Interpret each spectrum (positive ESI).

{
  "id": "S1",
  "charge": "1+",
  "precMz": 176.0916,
  "msms": {"58.0657": [2, "C3H8N+ (loss of C4H6O4)"], "70.0655": 1, "86.0601": 1, "87.0444": [3, "C4H7O2+ (loss of C3H7NO2)"], "90.0552": [2, "C3H8NO2+ (loss of C4H6O2)"], "94.0654": 1, "95.0493": [1, "C6H7O+ (loss of CH7NO3)"], "97.0287": [3, "C5H5O2+ (loss of C2H9NO2)"], "98.0603": [7, "C5H8NO+ (loss of C2H6O3)"], "112.0394": 1, "112.0759": [2, "C6H10NO+ (loss of CH2O2 + H2O)"], "113.0594": 1, "114.0550": [2, "C5H8NO2+ (loss of C2H6O2)"], "116.0706": [26, "C5H10NO2+ (loss of C2H4O2)"], "117.0546": 1, "122.0598": 1, "123.0441": [1, "C7H7O2+ (loss of 2 H2O + NH3)"], "130.0862": [2, "C6H12NO2+ (loss of CH2O2)"], "132.0204": 2, "140.0704": [15, "C7H10NO2+ (loss of 2 H2O)"], "141.0544": [4, "C7H9O3+ (loss of H2O + NH3)"], "158.0809": [22, "C7H12NO3+ (loss of H2O)"], "159.0650": [2, "C7H11O4+ (loss of NH3)"], "176.0914": [100, "C7H14NO4+ precursor"]}
}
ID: The ion is C7H14NO4+. Elutes at 55 s.

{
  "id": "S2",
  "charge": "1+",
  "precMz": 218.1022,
  "msms": {"60.0449": 1, "76.0396": 1, "84.0810": [1, "C5H10N+ (loss of C4H6O5)"], "87.0441": 1, "102.0549": 1, "114.0546": 1, "123.0440": [2, "C7H7O2+ (loss of C2H9NO3)"], "125.0598": 1, "126.0547": 1, "128.0705": [7, "C6H10NO2+ (loss of C3H6O3)"], "132.0658": 1, "140.0703": 1, "141.0546": 1, "142.0497": [4, "C6H8NO3+ (loss of C3H8O2)"], "142.0861": 1, "154.0861": [4, "C8H12NO2+ (loss of CH2O2 + H2O)"], "158.0809": [24, "C7H12NO3+ (loss of C2H4O2)"], "172.0604": [4, "C7H10NO4+ (loss of C2H6O)"], "172.0965": [25, "C8H14NO3+ (loss of CH2O2)"], "174.0762": 1, "182.0455": 1, "182.0808": [3, "C9H12NO3+ (loss of 2 H2O)"], "200.0542": 1, "200.0912": [9, "C9H14NO4+ (loss of H2O)"], "200.1282": 1, "218.1018": [100, "C9H16NO5+ precursor"]}
}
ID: The ion is C9H16NO5+. Elutes at 58 s.
Chance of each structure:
  7% CC(C(=O)O)N1CC(O)C(O)C(O)C1CO as [M+H-H2O]+
  6% O=C(O)C1CCC(O)C2C(O)C(O)CN12 as [M+H]+
  87% other

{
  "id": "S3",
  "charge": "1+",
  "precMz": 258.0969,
  "msms": {"57.0341": 2, "73.0289": [12, "C3H5O2+ (loss of C8H11NO4)"], "96.0447": 3, "97.0287": 2, "108.0446": [11, "C6H6NO+ (loss of C5H10O5)"], "115.0391": 2, "126.0549": [100, "C6H8NO2+ (loss of C5H8O4)"], "194.0809": 2, "212.0915": 2, "222.0753": 2, "234.9898": 3, "240.0857": [8, "C11H14NO5+ (loss of H2O)"], "258.0969": [33, "C11H16NO6+ precursor"]}
}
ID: Ion C11H16NO6+, likely [M+H]+ of C11H15NO6; structure open. Elutes at 59 s.

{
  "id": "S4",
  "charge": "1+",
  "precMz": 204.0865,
  "msms": {"60.0814": [4, "C3H10N+ (loss of C5H4O5)"], "70.0655": [5, "C4H8N+ (loss of C4H6O5)"], "84.0448": [13, "C4H6NO+ (loss of C4H8O4)"], "85.0288": [6, "C4H5O2+ (loss of C4H9NO3)"], "87.0443": [6, "C4H7O2+ (loss of C4H7NO3)"], "96.0448": [4, "C5H6NO+ (loss of C3H8O4)"], "97.0285": [3, "C5H5O2+ (loss of C3H9NO3)"], "98.0603": [11, "C5H8NO+ (loss of C3H6O4)"], "114.0551": [5, "C5H8NO2+ (loss of C3H6O3)"], "123.0439": [3, "C7H7O2+ (loss of CH7NO3)"], "126.0548": [41, "C6H8NO2+ (loss of C2H6O3)"], "130.0864": [6, "C6H12NO2+ (loss of C2H2O3)"], "134.0810": [5, "C5H12NO3+ (loss of C3H2O2)"], "138.0547": [54, "C7H8NO2+ (loss of CH6O3)"], "140.0703": [11, "C7H10NO2+ (loss of CH2O2 + H2O)"], "142.0861": [4, "C7H12NO2+ (loss of CH2O3)"], "144.0652": [24, "C6H10NO3+ (loss of C2H4O2)"], "144.1016": 13, "145.0493": [26, "C6H9O4+ (loss of C2H5NO)"], "145.0856": [63, "C7H13O3+ (loss of CHNO2)"], "158.0809": [45, "C7H12NO3+ (loss of CH2O2)"], "158.1172": 49, "158.1286": 7, "168.0652": [26, "C8H10NO3+ (loss of 2 H2O)"], "176.0918": [3, "C7H14NO4+ (loss of CO)"], "186.0757": [43, "C8H12NO4+ (loss of H2O)"], "186.1113": 4, "204.0862": [100, "C8H14NO5+ precursor"]}
}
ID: The ion is C8H14NO5+. Elutes at 59 s.

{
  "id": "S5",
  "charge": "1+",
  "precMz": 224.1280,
  "msms": {"86.0604": [6, "C4H8NO+ (loss of C8H10O2)"], "88.0397": 3, "104.0709": 3, "121.0648": [11, "C8H9O+ (loss of C4H9NO2)"], "135.0680": 3, "138.0548": 3, "164.0699": 3, "165.0544": [100, "C9H9O3+ (loss of C3H9N)"], "178.0721": 52, "182.0477": 5, "206.0823": 3, "224.1270": [54, "C12H18NO3+ precursor"]}
}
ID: The ion is C12H18NO3+. Elutes at 59 s.

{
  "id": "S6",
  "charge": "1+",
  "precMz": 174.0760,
  "msms": {"57.0453": 4, "71.0609": 4, "82.0656": 3, "84.0447": [9, "C4H6NO+ (loss of C3H6O3)"], "86.0604": 3, "87.0444": [5, "C4H7O2+ (loss of C3H5NO2)"], "96.0448": [4, "C5H6NO+ (loss of C2H6O3)"], "104.0708": [6, "C4H10NO2+ (loss of C3H2O2)"], "110.0602": [34, "C6H8NO+ (loss of CH2O2 + H2O)"], "112.0757": [8, "C6H10NO+ (loss of CH2O3)"], "114.0550": [25, "C5H8NO2+ (loss of C2H4O2)"], "128.0705": [59, "C6H10NO2+ (loss of CH2O2)"], "128.1069": 8, "132.0653": [4, "C5H10NO3+ (loss of C2H2O)"], "138.0548": [35, "C7H8NO2+ (loss of 2 H2O)"], "139.0392": 2, "143.0819": 3, "156.0652": [73, "C7H10NO3+ (loss of H2O)"], "156.1006": 5, "174.0764": [100, "C7H12NO4+ precursor"]}
}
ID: The ion is C7H12NO4+. Elutes at 60 s.

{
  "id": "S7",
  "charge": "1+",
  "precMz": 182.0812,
  "msms": {"86.0605": [2, "C4H8NO+ (loss of C5H4O2)"], "87.0444": [43, "C4H7O2+ (loss of C5H5NO)"], "96.0447": [58, "C5H6NO+ (loss of C4H6O2)"], "97.0287": 1, "98.0604": 1, "122.0602": [3, "C7H8NO+ (loss of C2H4O2)"], "136.0754": [3, "C8H10NO+ (loss of CH2O2)"], "164.0703": [2, "C9H10NO2+ (loss of H2O)"], "182.0810": [100, "C9H12NO3+ precursor"]}
}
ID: The ion is C9H12NO3+. Elutes at 61 s.

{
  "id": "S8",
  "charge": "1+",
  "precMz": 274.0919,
  "msms": {"70.0657": [6, "C4H8N+"], "84.0448": [6, "C4H6NO+ (loss of C7H10O6)"], "97.0286": [51, "C5H5O2+ (loss of C6H11NO5)"], "109.0283": [7, "C6H5O2+ (loss of C5H11NO5)"], "114.0550": 4, "127.0388": [8, "C6H7O3+ (loss of C5H9NO4)"], "130.0498": [100, "C5H8NO3+ (loss of C6H8O4)"], "142.0498": [17, "C6H8NO3+ (loss of C5H8O4)"], "154.0495": 4, "164.0703": [5, "C9H10NO2+ (loss of C2H6O5)"], "192.0652": [15, "C10H10NO3+ (loss of CH6O4)"], "210.0754": 4, "226.0705": [40, "C10H12NO5+ (loss of CH4O2)"], "228.0862": 2, "238.0706": [97, "C11H12NO5+ (loss of 2 H2O)"], "256.0812": [55, "C11H14NO6+ (loss of H2O)"], "274.0918": [36, "C11H16NO7+ precursor"]}
}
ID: The ion is C11H16NO7+. Elutes at 62 s.
Chance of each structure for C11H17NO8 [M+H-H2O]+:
  12% N-Fructosyl pyroglutamate, O=C(O)C1CCC(=O)N1CC1(O)OC(CO)C(O)C1O
  7% O=C(O)C1CCC(=O)N1CC1(O)OCC(O)C(O)C1O
  4% O=C(CN1C(=O)CCC1C(=O)O)C(O)C(O)C(O)CO
  77% other

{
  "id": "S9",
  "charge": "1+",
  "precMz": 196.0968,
  "msms": {"59.0496": 1, "70.0656": [4, "C4H8N+ (loss of C6H6O3)"], "72.9374": 1, "87.0442": [1, "C4H7O2+ (loss of C6H7NO)"], "89.0599": 1, "96.0446": [19, "C5H6NO+ (loss of C5H8O2)"], "97.0285": 1, "101.0601": [1, "C5H9O2+ (loss of C5H5NO)"], "110.0605": [2, "C6H8NO+ (loss of C4H6O2)"], "113.9637": 8, "121.0648": [12, "C8H9O+ (loss of C2H5NO2)"], "122.0598": [1, "C7H8NO+ (loss of C3H6O2)"], "124.0394": [2, "C6H6NO2+ (loss of C4H8O)"], "131.9742": 5, "137.0593": 1, "140.0337": [1, "C6H6NO3+ (loss of C4H8)"], "148.9765": 1, "150.0576": 2, "150.0910": [3, "C9H12NO+ (loss of CH2O2)"], "152.0712": 1, "154.9655": 1, "154.9899": 1, "165.0545": [2, "C9H9O3+ (loss of CH5N)"], "168.0651": [1, "C8H10NO3+ (loss of C2H4)"], "172.9767": 1, "178.0495": 3, "178.0860": [2, "C10H12NO2+ (loss of H2O)"], "196.0965": [100, "C10H14NO3+ precursor"]}
}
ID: The ion is C10H14NO3+. Elutes at 63 s.

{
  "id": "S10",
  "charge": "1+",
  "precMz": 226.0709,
  "msms": {"84.0445": [2, "C4H6NO+ (loss of C6H6O4)"], "85.0287": [12, "C4H5O2+ (loss of C6H7NO3)"], "87.0444": [10, "C4H7O2+ (loss of C6H5NO3)"], "96.0446": [39, "C5H6NO+ (loss of C5H6O4)"], "97.0286": [9, "C5H5O2+ (loss of C5H7NO3)"], "103.0390": 1, "121.0647": [4, "C8H9O+ (loss of C2H3NO4)"], "127.0388": 1, "130.0498": [17, "C5H8NO3+ (loss of C5H4O2)"], "131.0338": [6, "C5H7O4+ (loss of C5H5NO)"], "140.0340": [36, "C6H6NO3+ (loss of C4H6O2)"], "142.0494": 1, "145.0490": 1, "152.0700": 1, "180.0654": [3, "C9H10NO3+ (loss of CH2O2)"], "198.0753": [3, "C9H12NO4+ (loss of CO)"], "208.0592": 5, "208.0960": 4, "226.0705": [100, "C10H12NO5+ precursor"]}
}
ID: The ion is C10H12NO5+. Elutes at 64 s.

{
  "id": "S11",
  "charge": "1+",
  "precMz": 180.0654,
  "msms": {"56.9653": 1, "105.0335": [1, "C7H5O+ (loss of C2H5NO2)"], "112.0393": [1, "C5H6NO2+ (loss of C4H4O)"], "121.0645": [1, "C8H9O+ (loss of CHNO2)"], "124.0394": [2, "C6H6NO2+ (loss of C3H4O)"], "134.0601": [5, "C8H8NO+ (loss of CH2O2)"], "140.0339": [1, "C6H6NO3+ (loss of C3H4)"], "152.0706": [2, "C8H10NO2+ (loss of CO)"], "156.9752": 1, "162.0546": [1, "C9H8NO2+ (loss of H2O)"], "162.0906": 1, "180.0653": [100, "C9H10NO3+ precursor"]}
}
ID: The ion is C9H10NO3+. Elutes at 81 s.
Chance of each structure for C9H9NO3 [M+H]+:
  26% prop-2-enyl 2-oxo-1H-pyridine-3-carboxylate, C=CCOC(=O)c1ccc[nH]c1=O
  3% prop-2-enyl 4-oxo-1H-pyridine-2-carboxylate, C=CCOC(=O)c1cc(=O)cc[nH]1
  3% Hippuric acid, O=C(O)CNC(=O)c1ccccc1
  68% other

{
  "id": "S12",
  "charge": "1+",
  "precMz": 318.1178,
  "msms": {"70.0658": [16, "C4H8N+"], "71.0689": 3, "97.0287": [7, "C5H5O2+"], "109.0287": [4, "C6H5O2+"], "124.0389": 2, "128.0709": [3, "C6H10NO2+ (loss of C7H10O6)"], "138.0550": [3, "C7H8NO2+ (loss of C6H12O6)"], "156.0650": [9, "C7H10NO3+ (loss of C6H10O5)"], "168.0649": [6, "C8H10NO3+ (loss of C5H10O5)"], "174.0759": [63, "C7H12NO4+ (loss of C6H8O4)"], "184.0606": [30, "C8H10NO4+ (loss of C5H10O4)"], "185.1282": 2, "186.0761": [25, "C8H12NO4+ (loss of C5H8O4)"], "190.0856": 2, "198.0760": [13, "C9H12NO4+ (loss of C4H8O4)"], "218.0809": [3, "C12H12NO3+ (loss of CH8O5)"], "240.0862": [12, "C11H14NO5+ (loss of C2H6O3)"], "252.0864": [29, "C12H14NO5+ (loss of CH6O3)"], "254.1014": 2, "264.0869": [4, "C13H14NO5+ (loss of 3 H2O)"], "270.0968": [25, "C12H16NO6+ (loss of CH4O2)"], "282.0967": [44, "C13H16NO6+ (loss of 2 H2O)"], "300.1073": [18, "C13H18NO7+ (loss of H2O)"], "318.1178": [100, "C13H20NO8+ precursor"]}
}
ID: Tentative composition C13H20NO8+. Elutes at 81 s.

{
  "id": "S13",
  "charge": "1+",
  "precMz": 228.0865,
  "msms": {"68.9820": 1, "87.0444": [16, "C4H7O2+ (loss of C6H7NO3)"], "110.0964": 1, "138.0547": [1, "C7H8NO2+ (loss of C3H6O3)"], "142.0497": [21, "C6H8NO3+ (loss of C4H6O2)"], "154.0495": [6, "C7H8NO3+ (loss of C3H6O2)"], "154.0857": [1, "C8H12NO2+ (loss of C2H2O3)"], "164.0703": [4, "C9H10NO2+ (loss of CH2O2 + H2O)"], "166.0495": [1, "C8H8NO3+ (loss of C2H6O2)"], "168.0652": [5, "C8H10NO3+ (loss of C2H4O2)"], "182.0447": 1, "182.0814": [4, "C9H12NO3+ (loss of CH2O2)"], "184.0605": [3, "C8H10NO4+ (loss of C2H4O)"], "186.0758": 1, "192.0658": [1, "C10H10NO3+ (loss of 2 H2O)"], "192.1380": 1, "196.0606": 1, "200.0549": [1, "C8H10NO5+ (loss of C2H4)"], "200.0920": 1, "205.0042": 1, "210.0757": [19, "C10H12NO4+ (loss of H2O)"], "210.1483": 1, "228.0862": [100, "C10H14NO5+ precursor"]}
}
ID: Ion C10H14NO5+, likely [M+H]+ of C10H13NO5; structure open. Elutes at 83 s.

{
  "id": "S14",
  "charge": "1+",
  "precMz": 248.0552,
  "msms": {"186.0550": [2, "C11H8NO2+ (loss of CH2O3)"], "202.0498": [10, "C11H8NO3+ (loss of CH2O2)"], "224.9269": 2, "230.0445": [41, "C12H8NO4+ (loss of H2O)"], "248.0550": [100, "C12H10NO5+ precursor"]}
}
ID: Ion C12H10NO5+, likely [M+H]+ of C12H9NO5; structure open. Elutes at 84 s.
Chance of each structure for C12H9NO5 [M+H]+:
  10% 5-(furan-2-carbonylamino)-2-hydroxybenzoic acid, O=C(Nc1ccc(O)c(C(=O)O)c1)c1ccco1
  4% 4-oxo-4-(3-oxo-4H-1,4-benzoxazin-6-yl)but-2-enoic acid, O=C(O)C=CC(=O)c1ccc2c(c1)NC(=O)CO2
  86% other

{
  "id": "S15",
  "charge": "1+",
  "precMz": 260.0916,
  "msms": {"96.0447": [100, "C5H6NO+ (loss of C9H8O3)"], "119.0491": [8, "C8H7O+ (loss of C6H7NO3)"], "123.0440": [19, "C7H7O2+ (loss of C7H7NO2)"], "147.0437": [15, "C9H7O2+ (loss of C5H7NO2)"], "165.0544": [47, "C9H9O3+ (loss of C5H5NO)"], "224.0916": 2, "242.1027": 4, "260.0913": [81, "C14H14NO4+ precursor"]}
}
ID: Ion C14H14NO4+, likely [M]+ of C14H14NO4; structure open. Elutes at 86 s.
Chance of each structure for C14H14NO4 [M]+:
  21% O=C(O)C(Cc1ccc(O)cc1)[n+]1cccc(O)c1 (in silico)
  79% other

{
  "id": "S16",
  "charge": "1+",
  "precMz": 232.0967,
  "msms": {"96.0447": [8, "C5H6NO+ (loss of C8H8O2)"], "97.0649": 1, "136.0621": 2, "137.0596": [7, "C8H9O2+ (loss of C5H5NO)"], "140.0704": [30, "C7H10NO2+ (loss of C6H4O)"], "142.0863": 2, "144.0806": [6, "C10H10N+ (loss of C3H4O3)"], "158.0818": 1, "160.0753": [7, "C10H10NO+ (loss of C3H4O2)"], "168.0652": [7, "C8H10NO3+ (loss of C5H4)"], "176.0913": 2, "186.0766": 4, "186.1501": 1, "188.0704": [56, "C11H10NO2+ (loss of C2H4O)"], "214.0503": 1, "214.0705": 2, "214.1084": 2, "232.0970": [100, "C13H14NO3+ precursor"]}
}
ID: Tentative composition C13H14NO3+. Elutes at 88 s.

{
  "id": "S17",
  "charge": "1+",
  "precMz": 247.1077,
  "msms": {"58.0657": [1, "C3H8N+ (loss of C10H7NO3)"], "70.0657": [1, "C4H8N+ (loss of C9H7NO3)"], "92.9448": 1, "96.0445": [2, "C5H6NO+ (loss of C8H9NO2)"], "97.0288": [1, "C5H5O2+ (loss of C8H10N2O)"], "112.0868": 2, "114.0549": [6, "C5H8NO2+ (loss of C8H7NO)"], "158.0596": [2, "C10H8NO+ (loss of C3H7NO2)"], "172.0399": [4, "C10H6NO2+ (loss of C3H9NO)"], "172.0755": [14, "C11H10NO+ (loss of C2H5NO2)"], "172.0990": 2, "175.1226": [8, "C11H15N2+ (loss of C2O3)"], "185.1070": [12, "C12H13N2+ (loss of CH2O3)"], "186.0542": [2, "C11H8NO2+ (loss of C2H7NO)"], "190.0496": [3, "C10H8NO3+ (loss of C3H7N)"], "198.0549": [7, "C12H8NO2+ (loss of CH7NO)"], "201.1028": [10, "C12H13N2O+ (loss of CH2O2)"], "202.0496": 1, "203.1175": [2, "C12H15N2O+ (loss of CO2)"], "216.0656": [4, "C12H10NO3+ (loss of CH5N)"], "219.0775": 2, "219.1124": [23, "C12H15N2O2+ (loss of CO)"], "229.0971": [5, "C13H13N2O2+ (loss of H2O)"], "230.0452": 2, "247.1072": [100, "C13H15N2O3+ precursor"]}
}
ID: Ion C13H15N2O3+, likely [M+H]+ of C13H14N2O3; structure open. Elutes at 88 s.

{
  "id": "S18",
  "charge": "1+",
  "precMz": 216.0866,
  "msms": {"96.0446": [12, "C5H6NO+ (loss of C4H8O4)"], "98.0604": [5, "C5H8NO+ (loss of C4H6O4)"], "116.0706": 3, "121.0648": [38, "C8H9O+ (loss of CH5NO4)"], "128.0706": 3, "140.0704": [17, "C7H10NO2+ (loss of C2H4O3)"], "146.0597": 2, "151.9376": 4, "152.0707": 2, "156.0652": [9, "C7H10NO3+ (loss of C2H4O2)"], "170.0809": [100, "C8H12NO3+ (loss of CH2O2)"], "188.0699": 3, "188.0915": 2, "198.0759": [49, "C9H12NO4+ (loss of H2O)"], "216.0854": [15, "C9H14NO5+ precursor"]}
}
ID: Ion C9H14NO5+, likely [M+H]+ of C9H13NO5; structure open. Elutes at 92 s.

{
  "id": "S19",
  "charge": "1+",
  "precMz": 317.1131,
  "msms": {"70.0656": [17, "C4H8N+"], "200.0946": [3, "C12H12N2O+•"], "201.1018": [12, "C12H13N2O+ (loss of C4H4O4)"], "212.1074": [1, "C14H14NO+ (loss of C2H3NO4)"], "225.1016": [10, "C14H13N2O+ (loss of C2H4O4)"], "229.1342": [1, "C14H17N2O+ (loss of C2O4)"], "245.1286": [12, "C14H17N2O2+ (loss of C2O3)"], "255.1130": [1, "C15H15N2O2+ (loss of CH2O3)"], "271.1076": [7, "C15H15N2O3+ (loss of CH2O2)"], "273.1225": [2, "C15H17N2O3+ (loss of CO2)"], "289.1174": [14, "C15H17N2O4+ (loss of CO)"], "293.9698": 1, "299.1017": [8, "C16H15N2O4+ (loss of H2O)"], "317.1127": [100, "C16H17N2O5+ precursor"]}
}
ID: Tentative composition C16H17N2O5+. Elutes at 96 s.

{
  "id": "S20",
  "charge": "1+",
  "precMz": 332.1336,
  "msms": {"62.0561": 4, "67.0347": 4, "77.0202": 4, "85.0288": [58, "C4H5O2+"], "86.0967": 18, "91.0390": [5, "C3H7O3+"], "97.0286": [15, "C5H5O2+"], "107.0491": [17, "C7H7O+"], "109.0287": [8, "C6H5O2+"], "127.0391": [29, "C6H7O3+"], "145.0494": [70, "C6H9O4+ (loss of C8H13NO4)"], "153.0546": [30, "C8H9O3+ (loss of C6H13NO5)"], "153.0658": 6, "163.0597": [15, "C6H11O5+ (loss of C8H11NO3)"], "170.0811": [29, "C8H12NO3+ (loss of C6H10O5)"], "180.0864": [61, "C6H14NO5+ (loss of C8H8O3)"], "185.1645": 16, "205.9607": 5, "213.1594": 16, "219.0650": [17, "C12H11O4+ (loss of C2H11NO4)"], "230.7526": 4, "261.0750": [6, "C14H13O5+ (loss of H9NO3)"], "308.9011": 18, "309.9576": 5, "315.1074": [7, "C14H19O8+ (loss of NH3)"], "318.2156": 5, "332.1333": [100, "C14H22NO8+ precursor"]}
}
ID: The ion is C14H22NO8+. Elutes at 99 s.

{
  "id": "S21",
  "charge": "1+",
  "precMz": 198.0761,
  "msms": {"76.0397": [5, "C2H6NO2+ (loss of C7H6O2)"], "95.0494": [5, "C6H7O+ (loss of C3H5NO3)"], "115.9640": 2, "123.0442": 3, "124.0757": 3, "152.0339": [5, "C7H6NO3+ (loss of C2H6O)"], "152.0703": [8, "C8H10NO2+ (loss of CH2O2)"], "166.0039": 3, "166.0495": 2, "170.0445": [84, "C7H8NO4+ (loss of C2H4)"], "170.0810": [7, "C8H12NO3+ (loss of CO)"], "175.0090": 10, "180.0656": [5, "C9H10NO3+ (loss of H2O)"], "198.0758": [100, "C9H12NO4+ precursor"]}
}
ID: Ion C9H12NO4+, likely [M+H]+ of C9H11NO4; structure open. Elutes at 101 s.

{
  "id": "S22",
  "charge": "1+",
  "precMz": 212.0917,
  "msms": {"138.0910": [5, "C8H12NO+ (loss of C2H2O3)"], "140.0703": [17, "C7H10NO2+ (loss of C3H4O2)"], "166.0860": 3, "170.0809": [100, "C8H12NO3+ (loss of C2H2O)"], "193.9300": 2, "194.0809": [16, "C10H12NO3+ (loss of H2O)"], "212.0917": [61, "C10H14NO4+ precursor"]}
}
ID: The ion is C10H14NO4+. Elutes at 101 s.

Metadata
Organism or sample type: Solanum
Mass spectrometer: Q Exactive Plus
Preparation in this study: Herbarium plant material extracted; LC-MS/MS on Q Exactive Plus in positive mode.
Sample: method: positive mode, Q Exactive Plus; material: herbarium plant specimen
Data set: RFA Herbarium Solanum samples 2018
